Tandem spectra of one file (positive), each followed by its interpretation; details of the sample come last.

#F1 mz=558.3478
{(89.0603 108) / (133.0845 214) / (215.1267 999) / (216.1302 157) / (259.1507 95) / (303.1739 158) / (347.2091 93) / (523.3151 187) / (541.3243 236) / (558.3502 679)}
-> Ion C25H52NO12+, likely [M+NH4]+ of C25H48O12; structure open. tR 3.9 min.
Peak formulas, by exact mass: m/z 89.0603 C4H9O2+; m/z 133.0845 C6H13O3+; m/z 215.1267 C11H19O4+; m/z 303.1739 C22H23O+; m/z 523.3151 C25H47O11+ (loss of H2O + NH3); m/z 541.3243 C25H49O12+ (loss of NH3); m/z 558.3502 precursor
Chance of each structure for C25H48O12 [M+NH4]+: O=C(O)CCCCCCCC(=O)OCCOCCOCCOCCOCCOCCOCCOCCO (in silico) 0.15; O=C(CCCCCCCC(=O)OCCOCCOCCOCCO)OCCOCCOCCOCCO (in silico) 0.06; none of these 0.79

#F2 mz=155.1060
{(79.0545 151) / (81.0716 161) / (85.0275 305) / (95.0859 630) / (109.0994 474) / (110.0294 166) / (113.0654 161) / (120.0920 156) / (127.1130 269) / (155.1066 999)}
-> Ion formula C9H15O2+; adduct and structure open. tR 3.7 min.
Peak formulas, by exact mass: m/z 79.0545 C6H7+ (loss of C3H8O2); m/z 85.0275 C4H5O2+ (loss of C5H10); m/z 95.0859 C7H11+ (loss of C2H4O2); m/z 127.1130 C8H15O+ (loss of CO); m/z 155.1066 precursor
Chance of each structure for C9H14O2 [M+H]+: Octahydrocoumarin, trans-(-)-, O=C1CCC2CCCCC2O1 0.15; 2-oxabicyclo[4.2.2]decan-3-one, O=C1CCC2CCC(CC2)O1 0.06; 3a-methyl-3,4,5,6,7,7a-hexahydro-1-benzofuran-2-one, CC12CCCCC1OC(=O)C2 0.05; none of these 0.74

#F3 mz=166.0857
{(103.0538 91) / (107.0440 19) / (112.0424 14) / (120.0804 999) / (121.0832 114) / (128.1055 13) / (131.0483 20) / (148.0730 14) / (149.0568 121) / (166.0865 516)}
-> Neutral formula C9H11NO2 ([M+H]+); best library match Phenylalanine, SMILES NC(Cc1ccccc1)C(=O)O. Regioisomers cannot be ruled out by MS2. Compound class: Organic acids and derivatives > Carboxylic acids and derivatives. tR 0.8 min.
Peak formulas, by exact mass: m/z 103.0538 C8H7+ (loss of CH5NO2); m/z 120.0804 C8H10N+ (loss of CH2O2); m/z 131.0483 C9H7O+ (loss of H2O + NH3); m/z 166.0865 precursor

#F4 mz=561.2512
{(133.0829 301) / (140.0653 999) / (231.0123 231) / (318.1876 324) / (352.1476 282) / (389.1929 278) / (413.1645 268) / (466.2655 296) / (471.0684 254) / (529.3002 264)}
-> C33H35F2N2O4+ fits the precursor and fragments; [M+H]+ of C33H34F2N2O4. Structure not assigned. tR 3.7 min.

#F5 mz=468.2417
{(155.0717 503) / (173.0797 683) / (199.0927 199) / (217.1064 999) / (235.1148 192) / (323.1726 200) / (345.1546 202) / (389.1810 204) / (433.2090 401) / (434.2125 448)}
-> Ion formula C20H38NO11+; adduct and structure open. Class: Carboxylic acids and derivatives. tR 3.6 min.
Peak formulas, by exact mass: m/z 173.0797 C8H13O4+; m/z 217.1064 C10H17O5+; m/z 389.1810 C18H29O9+ (loss of C2H9NO2); m/z 433.2090 C20H33O10+ (loss of H2O + NH3)

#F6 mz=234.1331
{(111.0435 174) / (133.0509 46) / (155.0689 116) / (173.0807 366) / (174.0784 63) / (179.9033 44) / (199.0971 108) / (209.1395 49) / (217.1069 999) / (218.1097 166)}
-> Ion formula C10H20NO5+; adduct and structure open. tR 2.8 min.
Peak formulas, by exact mass: m/z 111.0435 C6H7O2+ (loss of C4H13NO3); m/z 155.0689 C8H11O3+ (loss of C2H9NO2); m/z 173.0807 C8H13O4+ (loss of C2H7NO); m/z 199.0971 C10H15O4+ (loss of H2O + NH3); m/z 217.1069 C10H17O5+ (loss of NH3)

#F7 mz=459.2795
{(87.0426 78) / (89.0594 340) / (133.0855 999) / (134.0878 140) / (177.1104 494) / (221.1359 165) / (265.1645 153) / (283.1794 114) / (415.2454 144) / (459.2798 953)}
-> C20H42O11, seen as [M+H]+; assigned to decaethylene glycol, OCCOCCOCCOCCOCCOCCOCCOCCOCCOCCO. Class: Organooxygen compounds. tR 2.7 min.
Peak formulas, by exact mass: m/z 87.0426 C4H7O2+; m/z 89.0594 C4H9O2+; m/z 133.0855 C6H13O3+; m/z 177.1104 C8H17O4+; m/z 265.1645 C12H25O6+ (loss of C8H18O5); m/z 459.2798 precursor
Chance of each structure for C20H42O11 [M+H]+: decaethylene glycol, OCCOCCOCCOCCOCCOCCOCCOCCOCCOCCO 0.92; none of these 0.08

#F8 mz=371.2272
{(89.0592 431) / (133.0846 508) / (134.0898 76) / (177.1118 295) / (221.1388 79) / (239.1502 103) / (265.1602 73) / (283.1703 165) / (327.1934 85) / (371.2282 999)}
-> Ion formula C16H35O9+; adduct and structure open. tR 2.5 min.
Peak formulas, by exact mass: m/z 89.0592 C4H9O2+; m/z 133.0846 C6H13O3+; m/z 177.1118 C8H17O4+ (loss of C8H18O5); m/z 221.1388 C10H21O5+ (loss of C6H14O4); m/z 239.1502 C10H23O6+ (loss of C6H12O3); m/z 371.2282 precursor

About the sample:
Species: Homo sapiens
Acquired on: maXis
This injection: material: skin swab, Face; clinical group: healthy; method: C18 positive ESI, maXis Q-TOF; treatment: no beauty products; time: week 1.5
Data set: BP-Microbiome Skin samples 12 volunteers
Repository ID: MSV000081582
